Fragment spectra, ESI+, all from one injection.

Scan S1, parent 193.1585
	81.0697		36.43 C6H9+
	83.0490		100.00 C5H7O+
	95.0853		26.46 C7H11+
	105.0698		29.03 C8H9+
	109.1011		36.99 C8H13+
	119.0853		28.49 C9H11+
	133.0646		40.23
	133.1011		39.53 C10H13+
	135.1167		47.05 C10H15+
	153.0542		30.40
	161.0594		49.19
	175.0387		34.40
	175.1479		36.72 C13H19+
	193.1588		37.28 C13H21O+ (precursor)
Assignment: Composition C13H21O+; not identified further. Confidence 1.00. Elutes at 507 s.

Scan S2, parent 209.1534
	59.0494		43.88 C3H7O+
	84.9593		28.40
	107.0855		45.15 C8H11+
	109.0647		100.00 C7H9O+
	113.0593		28.33 C6H9O2+
	121.0644		32.88 C8H9O+
	121.1010		30.29 C9H13+
	131.0489		44.22
	133.1010		30.96 C10H13+
	149.0600		44.36
	153.0910		44.59 C9H13O2+
	177.0541		34.01
	191.0703		43.95
	209.1532		41.24 C13H21O2+ (precursor)
Assignment: Composition C13H21O2+; not identified further. Confidence 1.00. Elutes at 518 s.
Chance of each structure for C13H20O2 [M+H]+: 0.22 CC(=O)C=CC12OC1(C)CCCC2(C)C; 0.78 something else

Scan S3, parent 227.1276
	67.0542		20.63 C5H7+
	93.0699		13.43 C7H9+
	95.0489		33.45 C6H7O+
	107.0855		15.82 C8H11+
	119.0856		12.77 C9H11+
	121.1012		46.66 C9H13+
	135.1167		18.03 C10H15+
	153.0539		33.35 C8H9O3+
	163.1113		55.42 C11H15O+
	167.0699		100.00 C9H11O3+
	181.1225		21.44 C11H17O2+
	186.2215		19.57
	195.0655		17.36
	209.1171		19.15 C12H17O3+
Assignment: Ion C12H19O4+, likely [M+H]+ of C12H18O4; structure open. Confidence 0.94. Elutes at 546 s.

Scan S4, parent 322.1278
	119.0490		2.46
	123.0439		45.80 C7H7O2+
	124.0473		2.36
	125.0594		2.21
	147.0439		23.84 C9H7O2+
	153.0544		100.00 C8H9O3+
	154.0575		5.36
	163.0385		5.73 C9H7O3+
	165.0544		18.98 C9H9O3+
	191.0339		6.01 C10H7O4+
	205.0494		19.91 C11H9O4+
	245.0806		6.32 C14H13O4+
	247.0601		3.19
	305.1010		4.43 C16H17O6+
Assignment: Composition C16H20NO6+; not identified further. Confidence 0.91. Elutes at 513 s.

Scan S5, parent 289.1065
	107.0492		10.19 C7H7O+
	119.0856		9.72 C9H11+
	123.0437		27.32 C7H7O2+
	137.0227		7.78 C7H5O3+
	137.0595		100.00 C8H9O2+
	153.0551		3.89
	187.0399		3.76
	196.1053		3.10
	211.0758		3.67
	243.0651		7.86 C14H11O4+
	253.0866		4.08 C16H13O3+
	271.0602		10.18
	271.0963		10.98 C16H15O4+
	289.1057		19.03 C16H17O5+ (precursor)
Assignment: Ion C16H17O5+, likely [M+H]+ of C16H16O5; structure open. Confidence 0.96. Elutes at 502 s.

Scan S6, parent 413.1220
	111.0439		9.56 C6H7O2+
	123.0439		100.00 C7H7O2+
	135.0439		7.52 C8H7O2+
	137.0597		7.75 C8H9O2+
	139.0388		34.13 C7H7O3+
	147.0440		18.53 C9H7O2+
	151.0389		95.85 C8H7O3+
	153.0553		9.07 C8H9O3+
	163.0390		8.08 C9H7O3+
	177.0547		27.03 C10H9O3+
	181.0498		15.60 C9H9O4+
	261.0763		10.36 C14H13O5+
	285.0767		18.13 C16H13O5+
	303.0851		53.32 C16H15O6+
Assignment: Ion C22H21O8+, likely [M+H]+ of C22H20O8; structure open. Likely class: Flavonoids. Confidence 0.92. Elutes at 541 s.
Chance of each structure for C22H20O8 [M+H]+: 0.14 4beta-(2,4-Dihydroxy-3-methoxyphenyl)fisetinidol, COc1c(O)ccc(C2c3ccc(O)cc3OC(c3ccc(O)c(O)c3)C2O)c1O; 0.86 something else

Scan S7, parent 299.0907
	123.0434		1.47 C7H7O2+
	137.0232		4.05 C7H5O3+
	175.0388		0.79 C10H7O3+
	201.0540		0.58
	205.0491		1.31 C11H9O4+
	207.0646		1.84 C11H11O4+
	210.0516		2.26
	219.0644		0.59
	225.0746		0.56
	284.0673		18.13
	285.0699		1.34
	299.0905		100.00 C17H15O5+ (precursor)
Assignment: Ion C17H15O5+, likely [M+H]+ of C17H14O5; structure open. Likely class: Flavonoids. Confidence 0.97. Elutes at 519 s.

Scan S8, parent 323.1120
	123.0439		18.99 C7H7O2+
	137.0597		12.02 C8H9O2+
	147.0435		8.55 C9H7O2+
	151.0388		28.47 C8H7O3+
	153.0544		38.18 C8H9O3+
	177.0546		7.53 C10H9O3+
	191.0335		35.96 C10H7O4+
	193.0859		12.56 C11H13O3+
	205.0493		100.00 C11H9O4+
	217.0853		9.01 C13H13O3+
	245.0806		39.72 C14H13O4+
	247.0602		14.34 C13H11O5+
	305.1018		19.04 C16H17O6+
	323.1122		7.03 C16H19O7+ (precursor)
Assignment: Best ion formula, uncertain: C16H19O7+. Confidence 0.81. Elutes at 531 s.

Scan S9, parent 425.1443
	59.0491		1.18
	175.0396		1.19
	187.0385		12.31 C11H7O3+
	191.0335		19.65 C10H7O4+
	203.0698		24.39 C12H11O3+
	205.0491		100.00 C11H9O4+
	217.0850		4.15 C13H13O3+
	227.0699		1.30
	245.0804		10.45 C14H13O4+
	263.0904		11.40 C14H15O5+
Assignment: Ion C20H25O10+, likely [M+H]+ of C20H24O10; structure open. Confidence 0.92. Elutes at 508 s.

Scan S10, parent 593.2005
	123.0438		19.14 C7H7O2+
	137.0595		100.00 C8H9O2+
	138.0632		4.66
	139.0389		5.13 C7H7O3+
	147.0437		6.82 C9H7O2+
	151.0384		5.21 C8H7O3+
	153.0545		12.08 C8H9O3+
	163.0385		7.51 C9H7O3+
	165.0546		6.70 C9H9O3+
	167.0701		5.72 C9H11O3+
	259.0602		4.53 C14H11O5+
	287.0918		4.99 C16H15O5+
	299.0907		4.29 C17H15O5+
	301.0700		2.91
Assignment: Composition C32H33O11+; not identified further. Confidence 0.96. Elutes at 535 s.

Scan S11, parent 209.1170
	59.0494		11.01 C3H7O+
	84.9595		25.46
	107.0490		21.11 C7H7O+
	109.0645		13.35 C7H9O+
	121.0644		8.28 C8H9O+
	131.0491		8.76 C9H7O+
	145.0644		10.69 C10H9O+
	149.0594		10.78 C9H9O2+
	149.0962		10.91 C10H13O+
	163.0753		7.85 C10H11O2+
	167.0702		100.00 C9H11O3+
	177.0545		11.21
	177.0907		36.04 C11H13O2+
	191.1429		10.50
Assignment: Composition C12H17O3+; not identified further. Likely class: Phenols. Confidence 1.00. Elutes at 524 s.

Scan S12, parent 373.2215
	85.0281		6.42 C4H5O2+
	95.0852		13.81 C7H11+
	109.1009		16.75 C8H13+
	111.0802		7.15 C7H11O+
	119.0853		29.05 C9H11+
	121.1012		15.11 C9H13+
	133.1010		23.02 C10H13+
	135.1168		23.94 C10H15+
	137.0593		14.37 C8H9O2+
	137.0956		28.05 C9H13O+
	165.1270		6.75 C11H17O+
	175.1479		79.35 C13H19+
	193.1584		59.96 C13H21O+
	211.1691		100.00 C13H23O2+
Assignment: Ion C19H33O7+, likely [M+H]+ of C19H32O7; structure open. Likely class: Fatty Acyls. Confidence 0.95. Elutes at 533 s.

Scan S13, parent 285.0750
	161.0596		10.97 C10H9O2+
	197.0593		18.36 C13H9O2+
	211.0746		12.73 C14H11O2+
	225.0542		65.82 C14H9O3+
	226.0602		12.68
	239.0698		16.92 C15H11O3+
	242.0566		10.80
	243.0646		42.82 C14H11O4+
	253.0491		19.06 C15H9O4+
	253.0852		10.11
	257.0802		100.00 C15H13O4+
	258.0842		10.91
	267.0647		11.59 C16H11O4+
	285.0754		36.91 C16H13O5+ (precursor)
Assignment: Composition C16H13O5+; not identified further. Confidence 1.00. Elutes at 533 s.

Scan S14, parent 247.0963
	163.0383		0.85
	175.0388		25.90 C10H7O3+
	176.0457		3.84
	201.0550		0.56
	201.0921		0.52
	205.0495		7.34 C11H9O4+
	206.0523		0.89
	214.0623		0.60
	219.0638		0.56
	229.0499		0.73
	229.0857		18.98 C14H13O3+
	230.0882		0.96
	245.2292		0.54
	247.0962		100.00 C14H15O4+ (precursor)
Assignment: Composition C14H15O4+; not identified further. Likely class: Coumarins and derivatives. Confidence 1.00. Elutes at 534 s.

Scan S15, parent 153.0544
	65.0386		1.42
	67.0542		0.83
	73.0646		1.42
	93.0334		1.48
	95.0491		1.93
	110.0360		2.46
	123.0438		70.51 C7H7O2+
	124.0473		4.74
	125.0595		13.92 C7H9O2+
	126.0628		0.88
	135.1013		0.75
	138.0308		0.90
	151.0387		1.73
	153.0543		100.00 C8H9O3+ (precursor)
Assignment: Composition C8H9O3+; not identified further. May be an in-source fragment. Confidence 1.00. Elutes at 550 s.

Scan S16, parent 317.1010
	114.0912		20.12
	123.0438		23.08 C7H7O2+
	137.0593		35.60 C8H9O2+
	151.0388		100.00 C8H7O3+
	153.0544		9.86 C8H9O3+
	167.0702		56.25 C9H11O3+
	179.0696		12.05 C10H11O3+
	193.0494		11.18 C10H9O4+
	207.0654		21.51 C11H11O4+
	210.0525		11.35
	243.0645		12.09 C14H11O4+
	257.0813		11.59 C15H13O4+
	271.0948		10.52 C16H15O4+
	273.0745		10.46 C15H13O5+
Assignment: Ion C17H17O6+, likely [M+H]+ of C17H16O6; structure open. Confidence 0.96. Elutes at 524 s.

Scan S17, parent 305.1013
	119.0490		5.29 C8H7O+
	123.0439		54.69 C7H7O2+
	124.0518		2.69
	137.0597		7.48 C8H9O2+
	139.0389		13.46 C7H7O3+
	147.0439		34.94 C9H7O2+
	153.0545		100.00 C8H9O3+
	154.0580		7.67
	165.0546		26.64 C9H9O3+
	181.0493		2.16
	215.0702		2.44
	243.0650		10.80
	263.0907		3.22
	271.0596		2.63
Assignment: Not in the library, but it fragments like 3`,4,4`,5,7-Pentahydroxyflavan (Oc1cc(O)c2c(c1)OC(c1ccc(O)c(O)c1)CC2O) offset by +14.0157 = +CH2. So [M+H]+ of C16H16O6. The link is tentative. Elutes at 513 s.

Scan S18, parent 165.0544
	55.0181		1.98
	59.0494		1.43
	73.0647		3.50
	91.0542		8.23 C7H7+
	119.0491		27.66 C8H7O+
	120.0521		1.63
	137.0597		2.69
	142.9668		1.27
	147.0439		100.00 C9H7O2+
	147.9143		1.01
	148.0472		8.41
	165.0546		10.47 C9H9O3+ (precursor)
Assignment: Composition C9H9O3+; not identified further. Likely class: Cinnamic acids and derivatives. Confidence 1.00. May be an in-source fragment of S17. Elutes at 513 s.

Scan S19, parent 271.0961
	119.0494		9.08 C8H7O+
	123.0438		13.44 C7H7O2+
	147.0439		100.00 C9H7O2+
	161.0595		41.94 C10H9O2+
	165.0695		25.02 C13H9+
	183.0802		26.61 C13H11O+
	193.0643		12.81 C14H9O+
	211.0751		39.62 C14H11O2+
	215.0699		33.50
	221.0594		9.34 C15H9O2+
	225.0904		18.63 C15H13O2+
	243.0652		11.60
	253.0859		41.41 C16H13O3+
	271.0959		79.39 C16H15O4+ (precursor)
Assignment: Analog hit: Rhapontigenin | COc1ccc(C=Cc2cc(O)cc(O)c2)cc1O | [M+H]+ | delta +12.0000 | +C. Likely C16H14O4, observed as [M+H]+. The link is tentative. Elutes at 507 s.

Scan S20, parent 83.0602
	55.0543		4.29
	56.0495		11.80 C3H6N+
	74.0965		2.88
	83.0602		100.00 C4H7N2+ (precursor)
Assignment: Ion C4H7N2+, likely [M+H]+ of C4H6N2; structure open. Confidence 0.97. Elutes at 548 s.
Chance of each structure for C4H6N2 [M+H]+: 0.38 Fomepizole, Cc1cn[nH]c1; 0.07 4-methylimidazole, Cc1cnc[nH]1; 0.55 something else

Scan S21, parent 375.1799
	55.0182		4.56 C3H3O+
	123.0434		4.58 C7H7O2+
	131.0488		8.71 C9H7O+
	133.0647		10.00 C9H9O+
	137.0593		81.74 C8H9O2+
	138.0635		4.44
	147.0438		56.79 C9H7O2+
	153.0543		8.25 C8H9O3+
	161.0595		43.60 C10H9O2+
	163.0754		23.62 C10H11O2+
	167.0703		25.32 C9H11O3+
	179.0699		100.00 C10H11O3+
	203.0699		5.76 C12H11O3+
	223.0604		7.23 C11H11O5+
Assignment: Composition C21H27O6+; not identified further. Confidence 0.99. Elutes at 553 s.

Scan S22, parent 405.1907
	131.0491		4.20 C9H7O+
	133.0647		4.81 C9H9O+
	137.0597		9.50 C8H9O2+
	147.0445		8.81 C9H7O2+
	161.0600		12.18 C10H9O2+
	163.0755		16.16 C10H11O2+
	167.0701		100.00 C9H11O3+
	168.0735		3.03
	179.0703		12.93 C10H11O3+
	181.0860		3.19
	187.0388		11.97 C11H7O3+
	193.0854		23.22 C11H13O3+
	219.0658		9.25 C12H11O4+
	233.1159		2.90
Assignment: Composition C22H29O7+; not identified further. Confidence 1.00. Elutes at 540 s.

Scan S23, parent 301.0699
	135.0438		35.50 C8H7O2+
	139.0753		41.55
	151.0390		20.30 C8H7O3+
	163.0388		100.00 C9H7O3+
	177.0547		25.56 C10H9O3+
	213.0553		24.67 C13H9O3+
	227.0692		29.93 C14H11O3+
	241.0489		36.74 C14H9O4+
	242.0573		27.27
	245.0811		21.22 C14H13O4+
	255.0647		73.93 C15H11O4+
	273.0753		89.01 C15H13O5+
	283.0601		20.72 C16H11O5+
	301.0710		24.71 C16H13O6+ (precursor)
Assignment: Composition C16H13O6+; not identified further. Confidence 1.00. Elutes at 544 s.

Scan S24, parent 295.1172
	115.0385		1.52
	151.0389		2.89
	157.0494		7.59 C7H9O4+
	177.0546		2.66
	191.0338		12.51 C10H7O4+
	205.0494		100.00 C11H9O4+
	206.0528		7.56
	208.9899		1.86
	217.0858		9.84 C13H13O3+
	245.0807		28.17 C14H13O4+
	246.0833		2.15
	263.0910		2.56
	277.1060		1.45
	295.1172		3.99 C15H19O6+ (precursor)
Assignment: Ion C15H19O6+, likely [M+H]+ of C15H18O6; structure open. Likely class: Coumarins and derivatives. Confidence 0.97. Elutes at 537 s.

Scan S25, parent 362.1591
	123.0438		70.17 C7H7O2+
	137.0596		100.00 C8H9O2+
	151.0387		11.45 C8H7O3+
	151.0753		28.20 C9H11O2+
	153.0546		15.66 C8H9O3+
	161.0595		69.58 C10H9O2+
	163.0754		9.09 C10H11O2+
	167.0699		13.11 C9H11O3+
	177.0546		38.40 C10H9O3+
	185.0592		9.49 C12H9O2+
	191.0702		12.48 C11H11O3+
	203.0701		28.93 C12H11O3+
	205.0855		75.98 C12H13O3+
	309.1106		9.60 C19H17O4+
Assignment: Ion C19H24NO6+, likely [M+NH4]+ of C19H20O6; structure open. Confidence 0.97. Elutes at 551 s.

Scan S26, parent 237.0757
	57.0700		1.75
	89.0595		8.37 C4H9O2+
	131.0488		2.02
	131.0855		1.65
	154.9666		2.15
	159.0802		1.83
	189.0904		12.77
	191.0704		6.09 C11H11O3+
	195.0654		2.09
	201.0904		5.88
	219.0650		100.00 C12H11O4+
	219.0983		15.43
	220.0688		8.20
	237.0754		74.66 C12H13O5+ (precursor)
Assignment: Ion C12H13O5+, likely [M+H]+ of C12H12O5; structure open. Confidence 0.96. Elutes at 538 s.

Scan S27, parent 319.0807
	123.0438		55.66 C7H7O2+
	131.0486		24.72 C9H7O+
	137.0595		44.87 C8H9O2+
	149.0594		46.09 C9H9O2+
	151.0390		75.15 C8H7O3+
	163.0753		19.41 C10H11O2+
	167.0337		100.00 C8H7O4+
	167.0699		38.04 C9H11O3+
	177.0546		99.56 C10H9O3+
	179.0703		42.60 C10H11O3+
	241.0495		37.21 C14H9O4+
	245.0809		47.56 C14H13O4+
	273.0766		37.57 C15H13O5+
	301.0702		18.55 C16H13O6+
Assignment: Ion C16H15O7+, likely [M+H]+ of C16H14O7; structure open. Confidence 0.98. Elutes at 546 s.

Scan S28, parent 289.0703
	123.0440		34.03 C7H7O2+
	137.0233		78.56 C7H5O3+
	151.0389		9.81 C8H7O3+
	163.0391		5.33 C9H7O3+
	165.0186		4.57 C8H5O4+
	179.0338		10.39 C9H7O4+
	197.0599		4.20 C13H9O2+
	215.0701		100.00 C13H11O3+
	216.0735		6.95
	225.0547		11.59 C14H9O3+
	243.0652		48.05 C14H11O4+
	244.0691		5.27
	260.0634		4.98
	271.0601		9.50 C15H11O5+
Assignment: Composition C15H13O6+; not identified further. Likely class: Flavonoids. Confidence 1.00. Elutes at 541 s.

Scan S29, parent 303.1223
	107.0491		5.98 C7H7O+
	123.0439		10.99 C7H7O2+
	135.0439		7.30 C8H7O2+
	137.0596		100.00 C8H9O2+
	138.0626		5.00
	139.0388		5.41 C7H7O3+
	147.0439		3.31
	151.0388		4.42 C8H7O3+
	153.0545		6.07 C8H9O3+
	163.0384		3.35
	167.0701		11.50 C9H11O3+
	179.0338		1.93
	215.0701		2.55
	285.0758		3.11
Assignment: Ion C17H19O5+, likely [M+H]+ of C17H18O5; structure open. Confidence 0.94. Elutes at 525 s.

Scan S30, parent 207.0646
	73.0645		1.12
	84.9594		0.84
	120.0807		2.38
	131.0487		0.63
	133.0645		2.99 C9H9O+
	145.0647		2.90 C10H9O+
	147.0439		1.04
	161.0592		1.52 C10H9O2+
	175.0385		0.76
	177.0518		0.92
	178.0579		3.67
	189.0543		35.23 C11H9O3+
	190.0578		2.32
	207.0655		100.00 C11H11O4+ (precursor)
Assignment: Composition C11H11O4+; not identified further. Likely class: Coumarins and derivatives. Confidence 1.00. Elutes at 508 s.

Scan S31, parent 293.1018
	88.0757		4.66
	115.0389		18.27 C5H7O3+
	129.0181		16.30 C5H5O4+
	139.0388		3.31
	157.0493		100.00 C7H9O4+
	176.0466		38.57
	187.0393		12.26 C11H7O3+
	193.0494		3.88
	205.0496		3.54
	207.0284		43.24 C10H7O5+
	221.0439		92.14 C11H9O5+
	222.0514		39.60
	261.0071		5.21
	293.1002		39.23 C15H17O6+ (precursor)
Assignment: Ion C15H17O6+, likely [M+H]+ of C15H16O6; structure open. Likely class: Coumarins and derivatives. Confidence 0.98. Elutes at 506 s.
Chance of each structure for C15H16O6 [M+H]+: 0.19 C=C(C)C(O)C(O)c1cc2ccc(=O)oc2c(O)c1OC; 0.81 something else

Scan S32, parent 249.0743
	101.0595		2.38
	118.0775		28.98
	133.0646		2.16
	133.1008		4.23 C10H13+
	160.1246		5.89
	161.0958		100.00 C11H13O+
	176.1192		5.82
	189.0543		39.89 C11H9O3+
	191.0338		6.88 C10H7O4+
	203.0700		5.04 C12H11O3+
	207.0665		12.60 C11H11O4+
	231.0650		22.13 C13H11O4+
	232.0686		2.15
	249.0742		10.03 C13H13O5+ (precursor)
Assignment: Ion C13H13O5+, likely [M+H]+ of C13H12O5; structure open. Confidence 0.75. Elutes at 508 s.

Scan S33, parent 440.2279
	121.0283		13.56 C7H5O2+
	131.0494		4.34 C9H7O+
	137.0592		3.38
	139.0388		3.84
	151.0752		4.19 C9H11O2+
	161.0594		7.37 C10H9O2+
	163.0751		20.57 C10H11O2+
	167.0701		100.00 C9H11O3+
	168.0733		4.76
	179.0705		3.95
	181.0861		6.91 C10H13O3+
	193.0857		29.03 C11H13O3+
	233.1171		4.81 C14H17O3+
	323.1262		3.59
Assignment: Ion C22H34NO8+, likely [M+NH4]+ of C22H30O8; structure open. Confidence 0.96. Elutes at 539 s.
Chance of each structure for C22H30O8 [M+NH4]+: 0.34 5,5'-Dimethoxysecoisolariciresinol, COc1cc(CC(CO)C(CO)Cc2cc(OC)c(O)c(OC)c2)cc(OC)c1O; 0.05 COc1cc(CC(O)C(O)CC(O)CCc2cc(OC)c(O)c(OC)c2)ccc1O; 0.61 something else

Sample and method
The study covers: Bacteria, Fungi
Acquired on: Q Exactive Plus
Preparation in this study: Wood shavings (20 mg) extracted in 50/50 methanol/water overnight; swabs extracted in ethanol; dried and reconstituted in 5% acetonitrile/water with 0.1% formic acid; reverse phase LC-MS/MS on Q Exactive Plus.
Material: wood shavings extract
Extract: 50% methanol soak
Method: reverse phase LC-MS/MS, Q Exactive Plus
Title: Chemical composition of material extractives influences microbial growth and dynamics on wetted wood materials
